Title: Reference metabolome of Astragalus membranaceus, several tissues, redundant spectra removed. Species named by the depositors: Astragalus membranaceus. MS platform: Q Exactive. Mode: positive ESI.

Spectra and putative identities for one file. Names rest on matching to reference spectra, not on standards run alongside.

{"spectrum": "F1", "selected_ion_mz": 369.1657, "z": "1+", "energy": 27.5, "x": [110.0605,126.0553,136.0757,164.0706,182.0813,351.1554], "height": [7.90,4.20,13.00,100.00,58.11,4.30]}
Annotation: Formula C17H24N2O7 ([M+H]+), rings plus double bonds: 7. No structure assigned.
Peak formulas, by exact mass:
110.0605 C6H8NO+
126.0553 C6H8NO2+
136.0757 C8H10NO+
164.0706 C9H10NO2+
182.0813 C9H12NO3+
351.1554 C17H23N2O6+ (H2O lost)

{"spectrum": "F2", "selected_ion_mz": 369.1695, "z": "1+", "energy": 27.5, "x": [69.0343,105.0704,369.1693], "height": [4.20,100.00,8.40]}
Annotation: The ion is C22H25O5+.
Peak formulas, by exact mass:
69.0343 C4H5O+
105.0704 C8H9+
369.1693 precursor

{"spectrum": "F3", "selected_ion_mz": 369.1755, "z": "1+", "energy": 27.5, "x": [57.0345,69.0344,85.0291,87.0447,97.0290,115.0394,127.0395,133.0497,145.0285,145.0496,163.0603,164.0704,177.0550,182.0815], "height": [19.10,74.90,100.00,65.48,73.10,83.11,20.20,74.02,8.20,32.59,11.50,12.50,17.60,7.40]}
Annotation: C15H29O10+; most likely C15H28O10 as [M+H]+. No structure assigned.
Peak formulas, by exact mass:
57.0345 C3H5O+
69.0344 C4H5O+
85.0291 C4H5O2+
87.0447 C4H7O2+
97.0290 C5H5O2+
115.0394 C5H7O3+
127.0395 C6H7O3+
133.0497 C5H9O4+
145.0285 C9H5O2+
145.0496 C6H9O4+
163.0603 C6H11O5+
177.0550 C10H9O3+

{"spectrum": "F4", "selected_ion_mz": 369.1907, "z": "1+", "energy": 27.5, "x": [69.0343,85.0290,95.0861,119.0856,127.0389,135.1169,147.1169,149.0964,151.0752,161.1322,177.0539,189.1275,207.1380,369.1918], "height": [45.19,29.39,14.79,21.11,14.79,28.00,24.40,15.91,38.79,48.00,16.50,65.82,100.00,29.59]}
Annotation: The ion is C19H29O7+.
Peak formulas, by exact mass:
69.0343 C4H5O+
85.0290 C4H5O2+
95.0861 C7H11+
119.0856 C9H11+
127.0389 C6H7O3+
135.1169 C10H15+
147.1169 C11H15+
149.0964 C10H13O+
151.0752 C9H11O2+
161.1322 C12H17+
189.1275 C13H17O+
207.1380 C13H19O2+
369.1918 precursor

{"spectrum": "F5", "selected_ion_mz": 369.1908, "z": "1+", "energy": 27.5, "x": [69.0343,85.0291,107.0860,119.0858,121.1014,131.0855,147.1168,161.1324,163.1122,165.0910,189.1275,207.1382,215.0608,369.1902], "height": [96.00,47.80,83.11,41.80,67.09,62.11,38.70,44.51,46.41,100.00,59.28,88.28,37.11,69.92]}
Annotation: The ion is C19H29O7+.
Peak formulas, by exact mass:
69.0343 C4H5O+
85.0291 C4H5O2+
107.0860 C8H11+
119.0858 C9H11+
121.1014 C9H13+
131.0855 C10H11+
147.1168 C11H15+
161.1324 C12H17+
163.1122 C11H15O+
165.0910 C10H13O2+
189.1275 C13H17O+
207.1382 C13H19O2+
369.1902 precursor

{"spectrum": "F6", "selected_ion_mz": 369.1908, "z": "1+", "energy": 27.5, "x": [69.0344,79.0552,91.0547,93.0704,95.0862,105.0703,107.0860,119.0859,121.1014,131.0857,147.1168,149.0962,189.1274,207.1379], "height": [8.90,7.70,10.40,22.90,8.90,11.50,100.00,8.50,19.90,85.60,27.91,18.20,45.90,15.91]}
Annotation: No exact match. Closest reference: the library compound, CC(=O)CCC1=C(C)C(OC2OC(CO)C(O)C(O)C2O)C(O)CC1(C)C ([M+H-H2O]+ 371.2064), shifted by -2.0157 (-H2). That gives C19H29O7+. The scaffold is a hypothesis.
Peak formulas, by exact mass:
79.0552 C6H7+
91.0547 C7H7+
93.0704 C7H9+
95.0862 C7H11+
105.0703 C8H9+
107.0860 C8H11+
119.0859 C9H11+
121.1014 C9H13+
131.0857 C10H11+
147.1168 C11H15+
149.0962 C10H13O+
189.1274 C13H17O+
207.1379 C13H19O2+

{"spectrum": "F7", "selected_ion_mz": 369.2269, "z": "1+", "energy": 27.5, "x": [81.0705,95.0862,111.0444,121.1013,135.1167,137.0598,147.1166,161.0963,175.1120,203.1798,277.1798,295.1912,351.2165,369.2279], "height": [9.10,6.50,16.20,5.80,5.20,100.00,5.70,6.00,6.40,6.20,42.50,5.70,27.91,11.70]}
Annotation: The ion is C20H33O6+.
Peak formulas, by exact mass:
81.0705 C6H9+
95.0862 C7H11+
111.0444 C6H7O2+
121.1013 C9H13+
135.1167 C10H15+
137.0598 C8H9O2+
147.1166 C11H15+
161.0963 C11H13O+
175.1120 C12H15O+
203.1798 C15H23+
277.1798 C17H25O3+ (C3H8O3 lost)
295.1912 C17H27O4+ (C3H6O2 lost)
351.2165 C20H31O5+ (H2O lost)
369.2279 precursor

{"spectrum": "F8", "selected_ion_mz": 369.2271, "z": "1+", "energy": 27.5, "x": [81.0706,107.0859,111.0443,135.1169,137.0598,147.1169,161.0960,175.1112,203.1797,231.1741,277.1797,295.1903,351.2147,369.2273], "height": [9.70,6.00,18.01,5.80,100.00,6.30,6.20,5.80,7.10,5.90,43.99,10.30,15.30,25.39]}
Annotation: The ion is C20H33O6+.
Peak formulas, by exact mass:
81.0706 C6H9+
107.0859 C8H11+
111.0443 C6H7O2+
135.1169 C10H15+
137.0598 C8H9O2+
147.1169 C11H15+
161.0960 C11H13O+
175.1112 C12H15O+
203.1797 C15H23+
231.1741 C16H23O+
277.1797 C17H25O3+ (C3H8O3 lost)
295.1903 C17H27O4+ (C3H6O2 lost)
369.2273 precursor

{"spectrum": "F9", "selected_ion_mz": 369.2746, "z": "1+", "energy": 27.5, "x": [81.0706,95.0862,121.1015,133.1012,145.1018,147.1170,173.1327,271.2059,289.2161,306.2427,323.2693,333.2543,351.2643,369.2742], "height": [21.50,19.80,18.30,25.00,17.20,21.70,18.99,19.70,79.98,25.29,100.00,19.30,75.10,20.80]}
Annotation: The ion is C20H37N2O4+.
Peak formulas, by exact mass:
81.0706 C6H9+
95.0862 C7H11+
121.1015 C9H13+
133.1012 C10H13+
145.1018 C11H13+
147.1170 C11H15+
173.1327 C13H17+
271.2059 C19H27O+ (CH10N2O3 lost)
289.2161 C19H29O2+ (CH8N2O2 lost)
306.2427 C19H32NO2+ (CH5NO2 lost)
323.2693 C19H35N2O2+ (CH2O2 lost)
333.2543 C20H33N2O2+ (2 H2O lost)
351.2643 C20H35N2O3+ (H2O lost)
369.2742 precursor

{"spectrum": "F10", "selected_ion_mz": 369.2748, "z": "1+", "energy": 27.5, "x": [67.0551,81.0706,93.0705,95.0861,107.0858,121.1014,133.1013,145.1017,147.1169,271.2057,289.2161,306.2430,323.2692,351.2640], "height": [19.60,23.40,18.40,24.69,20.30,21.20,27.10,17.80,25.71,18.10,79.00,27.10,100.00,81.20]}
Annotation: The ion is C20H37N2O4+.
Peak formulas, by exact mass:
67.0551 C5H7+
81.0706 C6H9+
93.0705 C7H9+
95.0861 C7H11+
107.0858 C8H11+
121.1014 C9H13+
133.1013 C10H13+
145.1017 C11H13+
147.1169 C11H15+
271.2057 C19H27O+ (CH10N2O3 lost)
289.2161 C19H29O2+ (CH8N2O2 lost)
306.2430 C19H32NO2+ (CH5NO2 lost)
323.2692 C19H35N2O2+ (CH2O2 lost)
351.2640 C20H35N2O3+ (H2O lost)

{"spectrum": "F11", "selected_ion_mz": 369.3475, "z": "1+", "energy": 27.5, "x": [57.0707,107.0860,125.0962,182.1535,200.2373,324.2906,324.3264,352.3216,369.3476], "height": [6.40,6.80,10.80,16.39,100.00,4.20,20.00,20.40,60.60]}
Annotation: The ion is C22H45N2O2+. Class: Fatty Acyls.
Peak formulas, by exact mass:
57.0707 C4H9+
107.0860 C8H11+
125.0962 C8H13O+
182.1535 C11H20NO+
200.2373 C13H30N+
324.2906 C20H38NO2+ (C2H7N lost)
324.3264 C21H42NO+ (CH3NO lost)
352.3216 C22H42NO2+ (NH3 lost)
369.3476 precursor

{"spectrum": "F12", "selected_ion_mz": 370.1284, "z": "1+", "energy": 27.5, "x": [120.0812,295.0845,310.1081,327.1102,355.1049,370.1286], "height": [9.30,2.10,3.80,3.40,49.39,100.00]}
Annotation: C20H20NO6+; most likely C20H19NO6 as [M+H]+. No structure assigned.
Peak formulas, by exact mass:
120.0812 C8H10N+
310.1081 C18H16NO4+ (C2H4O2 lost)
355.1049 C19H17NO6+•
370.1286 precursor

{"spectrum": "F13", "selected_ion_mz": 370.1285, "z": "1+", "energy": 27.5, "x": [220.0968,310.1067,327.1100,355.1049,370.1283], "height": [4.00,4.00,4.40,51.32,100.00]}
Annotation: C20H20NO6+; most likely C20H19NO6 as [M+H]+. No structure assigned.
Peak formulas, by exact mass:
220.0968 C12H14NO3+
355.1049 C19H17NO6+•
370.1283 precursor

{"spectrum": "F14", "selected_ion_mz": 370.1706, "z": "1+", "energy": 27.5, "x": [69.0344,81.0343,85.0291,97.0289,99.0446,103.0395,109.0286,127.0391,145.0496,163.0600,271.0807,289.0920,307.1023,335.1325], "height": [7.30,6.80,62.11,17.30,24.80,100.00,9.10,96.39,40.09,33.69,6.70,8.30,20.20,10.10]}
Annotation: C14H28NO10+; most likely C14H24O10 as [M+NH4]+. No structure assigned. Class: Saccharolipids.
Candidates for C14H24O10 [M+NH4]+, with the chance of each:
CCOC1OC(COC(=O)CC(C)(O)CC(=O)O)C(O)C(O)C1O 23%
CCOC1OC(CO)C(OC(=O)CC(C)(O)CC(=O)O)C(O)C1O 7%
none of these 70%
Peak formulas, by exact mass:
69.0344 C4H5O+
81.0343 C5H5O+
85.0291 C4H5O2+
97.0289 C5H5O2+
99.0446 C5H7O2+
103.0395 C4H7O3+
109.0286 C6H5O2+
127.0391 C6H7O3+
145.0496 C6H9O4+
163.0600 C6H11O5+
271.0807 C12H15O7+ (C2H13NO3 lost)
289.0920 C12H17O8+ (C2H11NO2 lost)
307.1023 C12H19O9+ (C2H9NO lost)

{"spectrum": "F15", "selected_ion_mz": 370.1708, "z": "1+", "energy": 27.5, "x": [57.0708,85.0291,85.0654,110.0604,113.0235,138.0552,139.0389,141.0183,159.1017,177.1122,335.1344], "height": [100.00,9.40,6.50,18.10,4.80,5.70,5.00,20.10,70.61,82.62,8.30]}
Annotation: C14H28NO10+; most likely C14H24O10 as [M+NH4]+. No structure assigned.
Peak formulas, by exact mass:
57.0708 C4H9+
85.0291 C4H5O2+
85.0654 C5H9O+
113.0235 C5H5O3+
139.0389 C7H7O3+
141.0183 C6H5O4+
159.1017 C8H15O3+
177.1122 C8H17O4+
335.1344 C14H23O9+ (H2O + NH3 lost)

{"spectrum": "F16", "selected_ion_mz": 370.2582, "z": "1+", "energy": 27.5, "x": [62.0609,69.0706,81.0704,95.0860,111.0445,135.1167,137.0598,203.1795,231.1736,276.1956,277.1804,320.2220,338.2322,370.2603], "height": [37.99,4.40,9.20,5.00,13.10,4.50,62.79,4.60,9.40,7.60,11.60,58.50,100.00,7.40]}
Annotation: The ion is C20H36NO5+.
Peak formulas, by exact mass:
62.0609 C2H8NO+
69.0706 C5H9+
81.0704 C6H9+
95.0860 C7H11+
111.0445 C6H7O2+
135.1167 C10H15+
137.0598 C8H9O2+
203.1795 C15H23+
276.1956 C17H26NO2+ (C3H10O3 lost)
277.1804 C17H25O3+ (C3H11NO2 lost)
320.2220 C19H30NO3+ (CH6O2 lost)
338.2322 C19H32NO4+ (CH4O lost)
370.2603 precursor

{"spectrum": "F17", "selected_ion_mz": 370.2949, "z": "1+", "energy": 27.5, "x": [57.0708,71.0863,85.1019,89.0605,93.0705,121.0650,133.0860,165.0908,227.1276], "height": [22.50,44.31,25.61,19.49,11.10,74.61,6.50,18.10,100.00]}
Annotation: C21H40NO4+; most likely C21H36O4 as [M+NH4]+. No structure assigned.
Candidates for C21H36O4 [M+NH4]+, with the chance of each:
CCCCCCC(C)(C)c1ccc(OCCOCCOCCO)cc1 30%
none of these 70%
Peak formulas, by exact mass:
57.0708 C4H9+
71.0863 C5H11+
85.1019 C6H13+
93.0705 C7H9+
121.0650 C8H9O+
165.0908 C10H13O2+
227.1276 C12H19O4+

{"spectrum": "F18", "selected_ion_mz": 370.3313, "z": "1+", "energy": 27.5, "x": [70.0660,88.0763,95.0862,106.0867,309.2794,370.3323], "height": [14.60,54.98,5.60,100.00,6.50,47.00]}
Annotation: Tentative: FA 18:1 amide of diethanolamine (C22H43NO3, [M+H]+). The chain is known only by its carbons and double bonds.
Peak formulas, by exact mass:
70.0660 C4H8N+
88.0763 C4H10NO+
106.0867 C4H12NO2+
309.2794 C20H37O2+ (C2H7NO lost)
370.3323 precursor

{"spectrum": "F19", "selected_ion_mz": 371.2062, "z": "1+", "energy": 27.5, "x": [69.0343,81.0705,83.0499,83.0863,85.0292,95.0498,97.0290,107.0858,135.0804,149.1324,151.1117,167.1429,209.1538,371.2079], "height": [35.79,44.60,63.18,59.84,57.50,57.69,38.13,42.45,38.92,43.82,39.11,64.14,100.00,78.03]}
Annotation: The ion is C19H31O7+.
Peak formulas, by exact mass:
69.0343 C4H5O+
81.0705 C6H9+
83.0499 C5H7O+
83.0863 C6H11+
85.0292 C4H5O2+
95.0498 C6H7O+
97.0290 C5H5O2+
107.0858 C8H11+
135.0804 C9H11O+
149.1324 C11H17+
151.1117 C10H15O+
167.1429 C11H19O+
209.1538 C13H21O2+
371.2079 precursor

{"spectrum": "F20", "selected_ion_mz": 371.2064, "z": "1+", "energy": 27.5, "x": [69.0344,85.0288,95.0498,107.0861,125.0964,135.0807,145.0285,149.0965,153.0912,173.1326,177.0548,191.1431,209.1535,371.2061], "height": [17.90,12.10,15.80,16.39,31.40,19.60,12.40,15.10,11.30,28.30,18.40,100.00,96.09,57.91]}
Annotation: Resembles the [M+H]+ spectrum of icariside B5 (CC1=CC(=O)CC(C)(C)C1(O)CCC(C)OC1OC(CO)C(O)C(O)C1O, m/z 389.2170); the precursor differs by -H2O. Ion formula C19H31O7+. The scaffold is a hypothesis.
Peak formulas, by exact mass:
69.0344 C4H5O+
85.0288 C4H5O2+
107.0861 C8H11+
125.0964 C8H13O+
135.0807 C9H11O+
149.0965 C10H13O+
153.0912 C9H13O2+
173.1326 C13H17+
191.1431 C13H19O+
209.1535 C13H21O2+
371.2061 precursor
